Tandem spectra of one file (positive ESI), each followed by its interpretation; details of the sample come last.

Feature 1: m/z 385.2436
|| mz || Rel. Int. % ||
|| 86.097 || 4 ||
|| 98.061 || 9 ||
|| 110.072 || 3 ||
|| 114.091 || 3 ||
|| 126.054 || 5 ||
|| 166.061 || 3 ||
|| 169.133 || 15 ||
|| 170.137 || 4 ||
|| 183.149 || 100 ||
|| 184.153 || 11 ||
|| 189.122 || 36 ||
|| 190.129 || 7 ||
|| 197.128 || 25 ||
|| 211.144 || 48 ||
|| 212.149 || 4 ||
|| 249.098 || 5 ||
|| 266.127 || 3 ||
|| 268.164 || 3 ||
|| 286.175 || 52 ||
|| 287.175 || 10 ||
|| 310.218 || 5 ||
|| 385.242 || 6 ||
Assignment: Ion C18H33N4O5+, likely [M+H]+ of C18H32N4O5; structure open. Class: Polypeptides. Eluted at 157 s.
Assigned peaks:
- 86.097: C5H12N+
- 98.061: C5H8NO+
- 126.054: C6H8NO2+
- 169.133: C9H17N2O+
- 183.149: C10H19N2O+
- 189.122: C8H17N2O3+
- 197.128: C10H17N2O2+
- 211.144: C11H19N2O2+
- 286.175: C13H24N3O4+ (C5H9NO lost)
- 385.242: precursor
Ranked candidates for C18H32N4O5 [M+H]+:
- 17% CC(C)CC(NC(=O)C1CCCN1C(=O)C(N)C(C)C)C(=O)NCC(=O)O (in silico)
- 5% CCC(C)C(NC(=O)C1CCCN1C(=O)C(N)C(C)C)C(=O)NCC(=O)O (in silico)
- 78% none of these

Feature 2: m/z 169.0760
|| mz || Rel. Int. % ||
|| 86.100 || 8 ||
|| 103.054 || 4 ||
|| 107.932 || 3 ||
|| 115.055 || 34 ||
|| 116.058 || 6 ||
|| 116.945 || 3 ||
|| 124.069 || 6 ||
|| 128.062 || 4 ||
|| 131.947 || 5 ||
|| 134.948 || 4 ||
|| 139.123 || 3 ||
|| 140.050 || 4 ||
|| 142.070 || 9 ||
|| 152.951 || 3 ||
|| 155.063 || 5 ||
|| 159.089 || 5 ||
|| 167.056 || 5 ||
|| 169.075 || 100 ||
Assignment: Ion C11H9N2+, likely [M+H]+ of C11H8N2; structure open. Eluted at 165 s.
Assigned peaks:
- 103.054: C8H7+ (C3H2N2 lost)
- 115.055: C9H7+ (C2H2N2 lost)
- 140.050: C10H6N+ (CH3N lost)
- 155.063: C10H7N2+ (CH2 lost)
- 169.075: precursor
Ranked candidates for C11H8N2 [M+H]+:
- 11% Carboline, c1ccc2c(c1)[nH]c1ncccc12
- 8% Norharman, c1ccc2c(c1)[nH]c1cnccc12
- 3% c1c[nH]c2cc3ccncc3c-2c1
- 78% none of these

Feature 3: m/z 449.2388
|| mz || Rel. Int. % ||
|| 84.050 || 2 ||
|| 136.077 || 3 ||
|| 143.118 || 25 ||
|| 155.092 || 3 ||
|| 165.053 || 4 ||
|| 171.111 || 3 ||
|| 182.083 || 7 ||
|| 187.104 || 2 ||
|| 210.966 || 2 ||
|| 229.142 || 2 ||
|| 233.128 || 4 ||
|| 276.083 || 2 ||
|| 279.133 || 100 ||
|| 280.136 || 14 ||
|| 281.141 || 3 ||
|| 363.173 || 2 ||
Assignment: Ion C22H33N4O6+, likely [M+H]+ of C22H32N4O6; structure open. Class: Polypeptides. Eluted at 205 s.
Assigned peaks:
- 143.118: C7H15N2O+
- 182.083: C9H12NO3+
Ranked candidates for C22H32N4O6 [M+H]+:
- 17% CCC(C)C(NC(=O)CN)C(=O)N1CCCC1C(=O)NC(Cc1ccc(O)cc1)C(=O)O (in silico)
- 3% CC(N)C(=O)NC(C(=O)N1CCCC1C(=O)NC(Cc1ccc(O)cc1)C(=O)O)C(C)C (in silico)
- 3% CC(C)CC(NC(=O)CN)C(=O)N1CCCC1C(=O)NC(Cc1ccc(O)cc1)C(=O)O (in silico)
- 77% none of these

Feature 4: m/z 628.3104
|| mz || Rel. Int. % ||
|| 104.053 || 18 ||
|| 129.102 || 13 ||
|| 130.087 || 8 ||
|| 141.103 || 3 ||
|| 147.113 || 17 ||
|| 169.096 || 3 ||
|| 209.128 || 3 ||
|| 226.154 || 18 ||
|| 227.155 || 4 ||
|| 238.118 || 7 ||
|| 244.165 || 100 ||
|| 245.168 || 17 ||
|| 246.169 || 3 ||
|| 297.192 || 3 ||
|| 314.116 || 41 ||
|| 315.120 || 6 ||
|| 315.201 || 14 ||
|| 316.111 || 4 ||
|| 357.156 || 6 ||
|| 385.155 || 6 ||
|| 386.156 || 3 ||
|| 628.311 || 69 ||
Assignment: Ion C27H46N7O8S+, likely [M+H]+ of C27H45N7O8S; structure open. Class: Polypeptides. Eluted at 100 s.
Assigned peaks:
- 104.053: C4H10NS+
- 129.102: C6H13N2O+
- 130.087: C6H12NO2+
- 147.113: C6H15N2O2+
- 244.165: C11H22N3O3+
- 628.311: precursor
Ranked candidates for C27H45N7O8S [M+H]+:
- 20% CSCCC(NC(=O)C(C)NC(=O)C1CCC(=O)N1)C(=O)NC(C)C(=O)N1CCCC1C(=O)NC(CCCCN)C(=O)O (in silico)
- 80% none of these

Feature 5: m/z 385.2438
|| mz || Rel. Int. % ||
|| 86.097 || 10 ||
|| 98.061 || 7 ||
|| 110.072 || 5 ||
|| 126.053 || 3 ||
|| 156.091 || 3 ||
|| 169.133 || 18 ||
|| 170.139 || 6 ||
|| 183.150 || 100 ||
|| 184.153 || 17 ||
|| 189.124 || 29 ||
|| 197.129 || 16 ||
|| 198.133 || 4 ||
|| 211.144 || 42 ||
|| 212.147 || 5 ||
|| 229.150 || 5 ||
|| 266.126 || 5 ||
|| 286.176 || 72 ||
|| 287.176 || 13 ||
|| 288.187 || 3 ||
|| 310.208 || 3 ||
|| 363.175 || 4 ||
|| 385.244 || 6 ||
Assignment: Ion C18H33N4O5+, likely [M+H]+ of C18H32N4O5; structure open. Class: Polypeptides. Eluted at 158 s.
Assigned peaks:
- 86.097: C5H12N+
- 98.061: C5H8NO+
- 110.072: C5H8N3+
- 169.133: C9H17N2O+
- 183.150: C10H19N2O+
- 189.124: C8H17N2O3+
- 197.129: C10H17N2O2+
- 211.144: C11H19N2O2+
- 286.176: C13H24N3O4+ (C5H9NO lost)
- 287.176: C17H23N2O2+ (CH10N2O3 lost)
- 385.244: precursor
Ranked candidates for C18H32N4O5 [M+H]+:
- 17% CC(C)CC(NC(=O)C1CCCN1C(=O)C(N)C(C)C)C(=O)NCC(=O)O (in silico)
- 5% CCC(C)C(NC(=O)C1CCCN1C(=O)C(N)C(C)C)C(=O)NCC(=O)O (in silico)
- 78% none of these

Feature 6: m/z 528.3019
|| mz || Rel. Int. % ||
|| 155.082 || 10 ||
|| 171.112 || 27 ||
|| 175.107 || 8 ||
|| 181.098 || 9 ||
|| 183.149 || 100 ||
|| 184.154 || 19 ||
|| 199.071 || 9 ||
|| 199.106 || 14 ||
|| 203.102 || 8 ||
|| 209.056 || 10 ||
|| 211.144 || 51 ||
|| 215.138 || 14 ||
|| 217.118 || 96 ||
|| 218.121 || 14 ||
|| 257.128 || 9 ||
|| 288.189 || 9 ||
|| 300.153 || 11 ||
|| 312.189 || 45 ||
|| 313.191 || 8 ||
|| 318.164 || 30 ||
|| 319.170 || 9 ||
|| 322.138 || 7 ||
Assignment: Ion C24H42N5O8+, likely [M+H]+ of C24H41N5O8; structure open. Class: Polypeptides. Eluted at 117 s.
Assigned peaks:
- 155.082: C7H11N2O2+
- 181.098: C9H13N2O2+
- 183.149: C10H19N2O+
- 199.071: C8H11N2O4+
- 199.106: C4H15N4O5+
- 209.056: C9H9N2O4+
- 211.144: C11H19N2O2+
- 300.153: C8H22N5O7+
Ranked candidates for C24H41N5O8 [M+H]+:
- 13% CC(C)CC(NC(=O)C1CCCN1)C(=O)NC(C(=O)N1CCCC1C(=O)NC(C(=O)O)C(C)O)C(C)O (in silico)
- 5% CCC(C)C(NC(=O)C1CCCN1)C(=O)NC(C(=O)N1CCCC1C(=O)NC(C(=O)O)C(C)O)C(C)O (in silico)
- 82% none of these

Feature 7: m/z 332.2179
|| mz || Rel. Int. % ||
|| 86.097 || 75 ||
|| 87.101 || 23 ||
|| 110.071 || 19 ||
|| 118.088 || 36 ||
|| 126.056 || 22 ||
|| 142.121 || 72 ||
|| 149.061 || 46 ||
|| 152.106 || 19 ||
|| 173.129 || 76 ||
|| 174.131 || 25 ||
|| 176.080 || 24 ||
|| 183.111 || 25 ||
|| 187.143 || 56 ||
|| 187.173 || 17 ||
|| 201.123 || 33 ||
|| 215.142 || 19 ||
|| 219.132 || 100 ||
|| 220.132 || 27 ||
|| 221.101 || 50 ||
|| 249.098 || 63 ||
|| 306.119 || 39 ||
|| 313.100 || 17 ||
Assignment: Ion C15H30N3O5+, likely [M+H]+ of C15H29N3O5; structure open. Eluted at 196 s.
Assigned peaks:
- 86.097: C5H12N+
- 110.071: C5H8N3+
- 118.088: C5H12NO2+
- 126.056: C6H8NO2+
- 149.061: C9H9O2+
- 152.106: C9H14NO+
- 173.129: C8H17N2O2+
- 183.111: C9H15N2O2+
- 187.143: C9H19N2O2+
- 201.123: C9H17N2O3+
- 219.132: C9H19N2O4+
Ranked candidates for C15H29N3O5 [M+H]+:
- 7% Leu-Thr-Val, CC(C)CC(N)C(=O)NC(C(=O)NC(C(=O)O)C(C)C)C(C)O
- 5% Ile-Thr-Val, CCC(C)C(N)C(=O)NC(C(=O)NC(C(=O)O)C(C)C)C(C)O
- 88% none of these

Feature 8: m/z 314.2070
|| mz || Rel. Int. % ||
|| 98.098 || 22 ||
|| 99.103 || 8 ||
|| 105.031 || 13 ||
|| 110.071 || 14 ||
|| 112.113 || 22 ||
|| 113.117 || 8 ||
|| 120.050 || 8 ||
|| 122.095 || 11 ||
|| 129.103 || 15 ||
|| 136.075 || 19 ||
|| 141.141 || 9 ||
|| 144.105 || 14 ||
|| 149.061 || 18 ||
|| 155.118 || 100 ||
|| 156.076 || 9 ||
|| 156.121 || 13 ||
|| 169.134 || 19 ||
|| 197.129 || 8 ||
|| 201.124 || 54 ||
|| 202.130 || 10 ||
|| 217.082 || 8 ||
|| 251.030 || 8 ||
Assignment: The ion is C15H28N3O4+. Eluted at 200 s.
Assigned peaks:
- 98.098: C6H12N+
- 105.031: C2H5N2O3+
- 110.071: C5H8N3+
- 112.113: C7H14N+
- 122.095: C3H12N3O2+
- 129.103: C6H13N2O+
- 136.075: C8H10NO+
- 149.061: C9H9O2+
- 155.118: C8H15N2O+
- 156.076: C6H10N3O2+
- 169.134: C9H17N2O+
- 197.129: C10H17N2O2+
- 201.124: C9H17N2O3+

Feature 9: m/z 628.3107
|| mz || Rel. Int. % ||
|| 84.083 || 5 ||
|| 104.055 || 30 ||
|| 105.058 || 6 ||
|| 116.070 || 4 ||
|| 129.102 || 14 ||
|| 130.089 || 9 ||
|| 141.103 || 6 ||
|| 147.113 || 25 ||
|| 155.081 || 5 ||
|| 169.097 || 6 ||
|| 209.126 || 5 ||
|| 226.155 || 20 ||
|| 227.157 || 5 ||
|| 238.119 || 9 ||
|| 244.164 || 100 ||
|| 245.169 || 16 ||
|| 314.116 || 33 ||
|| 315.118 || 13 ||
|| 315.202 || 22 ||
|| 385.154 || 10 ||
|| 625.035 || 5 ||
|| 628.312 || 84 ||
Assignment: Ion C27H46N7O8S+, likely [M+H]+ of C27H45N7O8S; structure open. Class: Polypeptides. Eluted at 97 s.
Assigned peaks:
- 104.055: C4H10NS+
- 129.102: C6H13N2O+
- 130.089: C6H12NO2+
- 141.103: C7H13N2O+
- 147.113: C6H15N2O2+
- 169.097: C8H13N2O2+
- 209.126: C6H17N4O4+
- 226.155: C11H20N3O2+
- 238.119: C11H16N3O3+
- 244.164: C11H22N3O3+
- 628.312: precursor
Ranked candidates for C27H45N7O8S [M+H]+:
- 20% CSCCC(NC(=O)C(C)NC(=O)C1CCC(=O)N1)C(=O)NC(C)C(=O)N1CCCC1C(=O)NC(CCCCN)C(=O)O (in silico)
- 80% none of these

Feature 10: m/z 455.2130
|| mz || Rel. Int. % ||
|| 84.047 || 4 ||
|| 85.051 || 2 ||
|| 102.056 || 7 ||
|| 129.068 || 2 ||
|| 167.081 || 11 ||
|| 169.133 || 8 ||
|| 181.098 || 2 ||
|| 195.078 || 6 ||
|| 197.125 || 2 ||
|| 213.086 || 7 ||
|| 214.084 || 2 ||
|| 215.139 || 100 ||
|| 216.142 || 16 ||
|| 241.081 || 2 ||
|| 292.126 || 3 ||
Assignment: The ion is C20H31N4O8+. Class: Polypeptides. Eluted at 161 s.
Assigned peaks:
- 102.056: C4H8NO2+
- 167.081: C8H11N2O2+
- 169.133: C9H17N2O+
- 195.078: C9H11N2O3+
- 215.139: C10H19N2O3+

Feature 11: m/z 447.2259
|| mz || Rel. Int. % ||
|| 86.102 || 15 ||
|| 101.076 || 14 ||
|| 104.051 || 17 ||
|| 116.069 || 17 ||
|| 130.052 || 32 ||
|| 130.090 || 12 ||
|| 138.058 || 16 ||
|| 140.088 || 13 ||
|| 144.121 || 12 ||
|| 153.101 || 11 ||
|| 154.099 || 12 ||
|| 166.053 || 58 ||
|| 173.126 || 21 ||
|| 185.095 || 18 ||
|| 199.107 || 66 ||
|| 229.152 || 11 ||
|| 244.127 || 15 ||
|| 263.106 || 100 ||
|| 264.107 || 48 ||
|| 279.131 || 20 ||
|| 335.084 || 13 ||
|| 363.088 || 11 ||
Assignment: No confident match or formula. Eluted at 96 s.

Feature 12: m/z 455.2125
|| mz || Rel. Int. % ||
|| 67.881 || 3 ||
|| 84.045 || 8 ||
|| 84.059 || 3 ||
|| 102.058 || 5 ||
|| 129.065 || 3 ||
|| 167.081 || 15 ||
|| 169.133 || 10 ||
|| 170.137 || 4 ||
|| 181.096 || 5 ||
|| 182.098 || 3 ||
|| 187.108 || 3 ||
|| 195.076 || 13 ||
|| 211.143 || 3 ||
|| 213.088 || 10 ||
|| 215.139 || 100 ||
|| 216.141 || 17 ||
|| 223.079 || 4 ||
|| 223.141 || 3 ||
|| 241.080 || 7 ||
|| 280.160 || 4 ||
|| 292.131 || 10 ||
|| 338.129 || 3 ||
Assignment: Ion C20H31N4O8+, likely [M+H]+ of C20H30N4O8; structure open. Class: Polypeptides. Eluted at 153 s.
Assigned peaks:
- 84.045: C4H6NO+
- 167.081: C8H11N2O2+
- 169.133: C9H17N2O+
- 195.076: C9H11N2O3+
- 213.088: C9H13N2O4+
- 215.139: C10H19N2O3+
Ranked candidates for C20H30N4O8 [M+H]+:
- 22% CC(C)C(NC(=O)C1CCCN1C(=O)C(CCC(=O)O)NC(=O)C1CCC(=O)N1)C(=O)O (in silico)
- 78% none of these

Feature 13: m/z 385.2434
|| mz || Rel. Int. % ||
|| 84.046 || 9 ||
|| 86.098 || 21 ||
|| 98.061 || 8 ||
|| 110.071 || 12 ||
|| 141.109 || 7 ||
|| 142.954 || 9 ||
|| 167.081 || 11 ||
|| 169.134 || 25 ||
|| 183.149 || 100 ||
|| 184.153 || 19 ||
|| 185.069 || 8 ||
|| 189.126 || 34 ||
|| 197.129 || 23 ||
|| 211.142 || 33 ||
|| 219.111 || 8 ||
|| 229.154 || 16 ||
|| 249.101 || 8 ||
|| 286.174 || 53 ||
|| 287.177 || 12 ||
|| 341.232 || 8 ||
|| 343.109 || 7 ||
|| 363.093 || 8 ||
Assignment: Ion C18H33N4O5+, likely [M+H]+ of C18H32N4O5; structure open. Class: Polypeptides. Eluted at 120 s.
Assigned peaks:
- 84.046: C4H6NO+
- 86.098: C5H12N+
- 98.061: C5H8NO+
- 110.071: C5H8N3+
- 167.081: C8H11N2O2+
- 169.134: C9H17N2O+
- 183.149: C10H19N2O+
- 185.069: C6H9N4O3+
- 197.129: C10H17N2O2+
- 211.142: C6H19N4O4+
- 219.111: C7H15N4O4+
- 229.154: C11H21N2O3+
- 286.174: C13H24N3O4+ (C5H9NO lost)
Ranked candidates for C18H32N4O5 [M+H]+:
- 17% CC(C)CC(NC(=O)C1CCCN1C(=O)C(N)C(C)C)C(=O)NCC(=O)O (in silico)
- 5% CCC(C)C(NC(=O)C1CCCN1C(=O)C(N)C(C)C)C(=O)NCC(=O)O (in silico)
- 78% none of these

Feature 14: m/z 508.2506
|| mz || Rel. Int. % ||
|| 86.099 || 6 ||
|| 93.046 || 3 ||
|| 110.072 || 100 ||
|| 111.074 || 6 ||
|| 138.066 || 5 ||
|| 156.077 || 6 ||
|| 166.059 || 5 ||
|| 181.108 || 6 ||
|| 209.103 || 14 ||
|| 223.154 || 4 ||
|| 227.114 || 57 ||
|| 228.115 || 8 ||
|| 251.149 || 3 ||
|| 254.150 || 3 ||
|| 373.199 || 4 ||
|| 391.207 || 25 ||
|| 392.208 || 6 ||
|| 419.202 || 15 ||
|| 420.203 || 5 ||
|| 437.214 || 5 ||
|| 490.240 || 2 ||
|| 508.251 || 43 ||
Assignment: Ion C22H34N7O7+, likely [M+H]+ of C22H33N7O7; structure open. Class: Polypeptides. Eluted at 144 s.
Assigned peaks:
- 86.099: C5H12N+
- 110.072: C5H8N3+
- 138.066: C6H8N3O+
- 156.077: C6H10N3O2+
- 419.202: C19H27N6O5+ (C3H7NO2 lost)
- 437.214: C19H29N6O6+ (C3H5NO lost)
- 508.251: precursor
Ranked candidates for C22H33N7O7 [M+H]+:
- 21% CCC(C)C(NC(=O)CNC(=O)C1CCC(=O)N1)C(=O)NC(Cc1cnc[nH]1)C(=O)NC(C)C(=O)O (in silico)
- 79% none of these

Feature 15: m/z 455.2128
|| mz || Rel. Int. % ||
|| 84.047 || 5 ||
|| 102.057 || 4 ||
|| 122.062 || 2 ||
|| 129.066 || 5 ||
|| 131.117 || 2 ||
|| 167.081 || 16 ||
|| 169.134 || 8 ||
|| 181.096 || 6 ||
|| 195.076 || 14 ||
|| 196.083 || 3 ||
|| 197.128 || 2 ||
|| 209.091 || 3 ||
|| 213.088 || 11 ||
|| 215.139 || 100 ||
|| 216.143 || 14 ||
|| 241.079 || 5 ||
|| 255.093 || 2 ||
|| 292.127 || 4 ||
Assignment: Ion C20H31N4O8+, likely [M+H]+ of C20H30N4O8; structure open. Class: Polypeptides. Eluted at 160 s.
Assigned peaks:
- 129.066: C5H9N2O2+
- 167.081: C8H11N2O2+
- 169.134: C9H17N2O+
- 195.076: C9H11N2O3+
- 213.088: C9H13N2O4+
- 215.139: C10H19N2O3+
Ranked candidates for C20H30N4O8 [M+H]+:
- 22% CC(C)C(NC(=O)C1CCCN1C(=O)C(CCC(=O)O)NC(=O)C1CCC(=O)N1)C(=O)O (in silico)
- 78% none of these

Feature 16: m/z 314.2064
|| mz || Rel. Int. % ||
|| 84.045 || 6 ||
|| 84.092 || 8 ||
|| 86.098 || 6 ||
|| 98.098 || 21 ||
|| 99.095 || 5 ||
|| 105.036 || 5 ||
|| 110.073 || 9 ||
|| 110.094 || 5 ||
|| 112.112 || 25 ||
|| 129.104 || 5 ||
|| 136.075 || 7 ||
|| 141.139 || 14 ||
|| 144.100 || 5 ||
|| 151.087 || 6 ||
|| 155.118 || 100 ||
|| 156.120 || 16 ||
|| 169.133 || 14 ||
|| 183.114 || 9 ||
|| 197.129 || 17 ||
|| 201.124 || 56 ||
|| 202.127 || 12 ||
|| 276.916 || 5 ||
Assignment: The ion is C15H28N3O4+. Class: Carboxylic acids and derivatives. Eluted at 202 s.
Assigned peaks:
- 84.045: C4H6NO+
- 86.098: C5H12N+
- 98.098: C6H12N+
- 112.112: C7H14N+
- 129.104: C6H13N2O+
- 136.075: C8H10NO+
- 141.139: C8H17N2+
- 151.087: C8H11N2O+
- 155.118: C8H15N2O+
- 169.133: C9H17N2O+
- 183.114: C9H15N2O2+
- 197.129: C10H17N2O2+
- 201.124: C9H17N2O3+

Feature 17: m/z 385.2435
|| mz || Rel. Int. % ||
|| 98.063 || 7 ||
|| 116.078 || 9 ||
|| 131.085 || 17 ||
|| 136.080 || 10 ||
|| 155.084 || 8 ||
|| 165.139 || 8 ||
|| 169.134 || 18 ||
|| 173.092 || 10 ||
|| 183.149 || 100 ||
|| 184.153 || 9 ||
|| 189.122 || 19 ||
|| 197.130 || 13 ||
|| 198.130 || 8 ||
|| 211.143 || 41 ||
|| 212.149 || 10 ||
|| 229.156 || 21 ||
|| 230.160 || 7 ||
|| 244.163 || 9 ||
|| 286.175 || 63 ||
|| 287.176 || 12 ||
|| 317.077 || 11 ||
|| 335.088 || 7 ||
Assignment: Ion C18H33N4O5+, likely [M+H]+ of C18H32N4O5; structure open. Class: Polypeptides. Eluted at 97 s.
Assigned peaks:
- 131.085: C10H11+
- 155.084: C7H11N2O2+
- 165.139: C10H17N2+
- 169.134: C9H17N2O+
- 173.092: C7H13N2O3+
- 183.149: C10H19N2O+
- 197.130: C10H17N2O2+
- 198.130: C14H16N+
- 229.156: C11H21N2O3+
- 286.175: C13H24N3O4+ (C5H9NO lost)
Ranked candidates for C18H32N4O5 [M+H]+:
- 17% CC(C)CC(NC(=O)C1CCCN1C(=O)C(N)C(C)C)C(=O)NCC(=O)O (in silico)
- 5% CCC(C)C(NC(=O)C1CCCN1C(=O)C(N)C(C)C)C(=O)NCC(=O)O (in silico)
- 78% none of these

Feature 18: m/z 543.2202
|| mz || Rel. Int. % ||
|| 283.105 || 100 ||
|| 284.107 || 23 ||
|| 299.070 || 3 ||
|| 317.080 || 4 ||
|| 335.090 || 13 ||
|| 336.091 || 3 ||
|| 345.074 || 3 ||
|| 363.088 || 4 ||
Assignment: The ion is C28H32N4NaO6+. Class: Carboxylic acids and derivatives. Eluted at 99 s.

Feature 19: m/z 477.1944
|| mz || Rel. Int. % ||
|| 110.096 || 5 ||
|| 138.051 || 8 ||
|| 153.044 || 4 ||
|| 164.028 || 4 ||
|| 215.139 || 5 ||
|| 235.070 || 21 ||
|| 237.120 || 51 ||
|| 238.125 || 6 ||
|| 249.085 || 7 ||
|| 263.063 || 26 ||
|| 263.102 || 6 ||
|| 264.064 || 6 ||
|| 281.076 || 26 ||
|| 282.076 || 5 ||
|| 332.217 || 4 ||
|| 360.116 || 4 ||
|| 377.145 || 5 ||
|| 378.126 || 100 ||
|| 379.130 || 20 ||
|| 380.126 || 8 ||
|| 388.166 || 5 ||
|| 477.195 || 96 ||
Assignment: Ion C20H30N4NaO8+, likely [M+Na]+ of C20H30N4O8; structure open. Class: Polypeptides. Eluted at 160 s.
Assigned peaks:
- 110.096: C7H12N+
- 360.116: C15H19N3NaO6+
- 378.126: C15H21N3NaO7+ (C5H9NO lost)
- 477.195: precursor
Ranked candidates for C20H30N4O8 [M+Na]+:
- 23% CC(C)C(NC(=O)C1CCCN1C(=O)C(CCC(=O)O)NC(=O)C1CCC(=O)N1)C(=O)O (in silico)
- 77% none of these

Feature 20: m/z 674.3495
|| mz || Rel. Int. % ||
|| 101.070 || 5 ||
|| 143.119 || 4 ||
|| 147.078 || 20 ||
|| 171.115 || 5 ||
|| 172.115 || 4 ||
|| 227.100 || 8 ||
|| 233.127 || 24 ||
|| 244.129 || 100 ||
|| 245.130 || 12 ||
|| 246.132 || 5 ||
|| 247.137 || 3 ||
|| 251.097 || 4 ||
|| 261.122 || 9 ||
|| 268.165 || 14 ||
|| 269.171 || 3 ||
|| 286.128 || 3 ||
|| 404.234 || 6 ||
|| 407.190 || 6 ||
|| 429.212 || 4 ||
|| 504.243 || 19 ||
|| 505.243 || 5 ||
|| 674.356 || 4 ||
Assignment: Ion C32H48N7O9+, likely [M+H]+ of C32H47N7O9; structure open. Eluted at 199 s.
Assigned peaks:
- 101.070: C4H9N2O+
- 143.119: C7H15N2O+
- 147.078: C5H11N2O3+
- 171.115: C8H15N2O2+
- 227.100: C5H15N4O6+
- 674.356: precursor
Ranked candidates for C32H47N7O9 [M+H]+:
- 51% CC(N)C(=O)NC(C(=O)N1CCCC1C(=O)NC(Cc1ccc(O)cc1)C(=O)N1CCCC1C(=O)NC(CCC(N)=O)C(=O)O)C(C)C
- 49% none of these

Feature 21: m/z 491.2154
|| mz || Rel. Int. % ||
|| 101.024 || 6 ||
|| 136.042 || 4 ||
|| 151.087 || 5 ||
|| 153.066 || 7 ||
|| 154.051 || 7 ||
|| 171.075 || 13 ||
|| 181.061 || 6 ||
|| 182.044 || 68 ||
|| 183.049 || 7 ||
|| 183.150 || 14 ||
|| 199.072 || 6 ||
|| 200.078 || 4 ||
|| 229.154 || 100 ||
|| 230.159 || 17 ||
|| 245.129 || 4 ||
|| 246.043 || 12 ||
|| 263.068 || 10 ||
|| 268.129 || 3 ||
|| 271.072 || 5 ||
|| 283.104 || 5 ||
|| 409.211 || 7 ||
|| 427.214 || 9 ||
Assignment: Ion C20H35N4O8S+, likely [M+H]+ of C20H34N4O8S; structure open. Class: Polypeptides. Eluted at 92 s.
Assigned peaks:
- 101.024: C4H5O3+
- 151.087: C8H11N2O+
- 153.066: C7H9N2O2+
- 154.051: C7H8NO3+
- 171.075: C7H11N2O3+
- 181.061: C8H9N2O3+
- 182.044: C8H8NO4+
- 183.150: C10H19N2O+
- 199.072: C8H11N2O4+
- 229.154: C11H21N2O3+
- 271.072: C6H15N4O6S+

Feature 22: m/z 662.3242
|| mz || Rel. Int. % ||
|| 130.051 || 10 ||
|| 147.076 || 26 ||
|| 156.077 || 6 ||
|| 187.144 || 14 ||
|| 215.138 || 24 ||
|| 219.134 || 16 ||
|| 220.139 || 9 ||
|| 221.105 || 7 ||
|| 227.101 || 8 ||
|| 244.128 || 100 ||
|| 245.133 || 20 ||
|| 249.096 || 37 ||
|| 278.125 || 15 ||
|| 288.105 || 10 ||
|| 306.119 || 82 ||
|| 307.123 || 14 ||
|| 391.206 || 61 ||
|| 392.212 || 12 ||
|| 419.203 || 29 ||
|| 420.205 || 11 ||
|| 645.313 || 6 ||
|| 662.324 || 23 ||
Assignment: Ion C29H44N9O9+, likely [M+H]+ of C29H43N9O9; structure open. Class: Polypeptides. Eluted at 202 s.
Assigned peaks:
- 130.051: C5H8NO3+
- 147.076: C5H11N2O3+
- 156.077: C6H10N3O2+
- 187.144: C9H19N2O2+
- 662.324: precursor
Ranked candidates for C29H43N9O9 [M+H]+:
- 12% CC(C)CC(NC(=O)CNC(=O)C(Cc1cnc[nH]1)NC(=O)C1CCC(=O)N1)C(=O)N1CCCC1C(=O)NC(CCC(N)=O)C(=O)O (in silico)
- 9% CCC(C)C(NC(=O)CNC(=O)C(Cc1cnc[nH]1)NC(=O)C1CCC(=O)N1)C(=O)N1CCCC1C(=O)NC(CCC(N)=O)C(=O)O (in silico)
- 79% none of these

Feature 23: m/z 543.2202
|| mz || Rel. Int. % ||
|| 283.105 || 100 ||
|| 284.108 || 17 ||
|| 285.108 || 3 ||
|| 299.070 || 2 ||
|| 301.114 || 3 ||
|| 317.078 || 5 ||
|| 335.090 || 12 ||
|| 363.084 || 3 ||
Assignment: The ion is C28H32N4NaO6+. Class: Carboxylic acids and derivatives. Eluted at 101 s.

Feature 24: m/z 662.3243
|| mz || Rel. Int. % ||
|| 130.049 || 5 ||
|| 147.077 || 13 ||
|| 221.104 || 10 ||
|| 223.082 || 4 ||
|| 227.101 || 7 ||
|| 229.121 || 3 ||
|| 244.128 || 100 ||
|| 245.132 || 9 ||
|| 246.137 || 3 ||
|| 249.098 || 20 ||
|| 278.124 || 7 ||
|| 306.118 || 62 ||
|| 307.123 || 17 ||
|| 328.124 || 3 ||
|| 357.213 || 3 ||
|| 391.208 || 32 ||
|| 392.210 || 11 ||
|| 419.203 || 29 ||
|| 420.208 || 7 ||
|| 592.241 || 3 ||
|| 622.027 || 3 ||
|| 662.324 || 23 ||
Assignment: Ion C29H44N9O9+, likely [M+H]+ of C29H43N9O9; structure open. Class: Polypeptides. Eluted at 200 s.
Assigned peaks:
- 147.077: C5H11N2O3+
- 662.324: precursor
Ranked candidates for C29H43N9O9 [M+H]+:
- 12% CC(C)CC(NC(=O)CNC(=O)C(Cc1cnc[nH]1)NC(=O)C1CCC(=O)N1)C(=O)N1CCCC1C(=O)NC(CCC(N)=O)C(=O)O (in silico)
- 9% CCC(C)C(NC(=O)CNC(=O)C(Cc1cnc[nH]1)NC(=O)C1CCC(=O)N1)C(=O)N1CCCC1C(=O)NC(CCC(N)=O)C(=O)O (in silico)
- 79% none of these

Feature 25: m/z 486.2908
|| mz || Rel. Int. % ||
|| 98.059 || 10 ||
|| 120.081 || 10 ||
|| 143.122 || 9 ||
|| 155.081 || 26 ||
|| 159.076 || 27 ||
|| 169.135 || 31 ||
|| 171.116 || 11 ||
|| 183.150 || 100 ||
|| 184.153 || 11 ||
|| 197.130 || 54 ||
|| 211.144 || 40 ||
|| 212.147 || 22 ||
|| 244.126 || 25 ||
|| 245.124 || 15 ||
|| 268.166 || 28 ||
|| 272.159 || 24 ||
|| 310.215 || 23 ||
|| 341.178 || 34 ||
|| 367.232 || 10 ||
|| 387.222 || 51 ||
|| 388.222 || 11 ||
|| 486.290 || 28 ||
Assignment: Ion C22H40N5O7+, likely [M+H]+ of C22H39N5O7; structure open. Class: Polypeptides. Eluted at 197 s.
Assigned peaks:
- 98.059: C5H8NO+
- 120.081: C8H10N+
- 159.076: C6H11N2O3+
- 169.135: C9H17N2O+
- 171.116: C13H15+
- 183.150: C10H19N2O+
- 197.130: C10H17N2O2+
- 211.144: C11H19N2O2+
- 244.126: C5H18N5O6+
- 245.124: C9H17N4O4+
- 268.166: C13H22N3O3+
- 387.222: C17H31N4O6+ (C5H9NO lost)
- 486.290: precursor

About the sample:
MS platform: maxis
Preparation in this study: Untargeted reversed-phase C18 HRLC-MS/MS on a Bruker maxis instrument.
Medium: CA-MHB
Run type: medium control
Data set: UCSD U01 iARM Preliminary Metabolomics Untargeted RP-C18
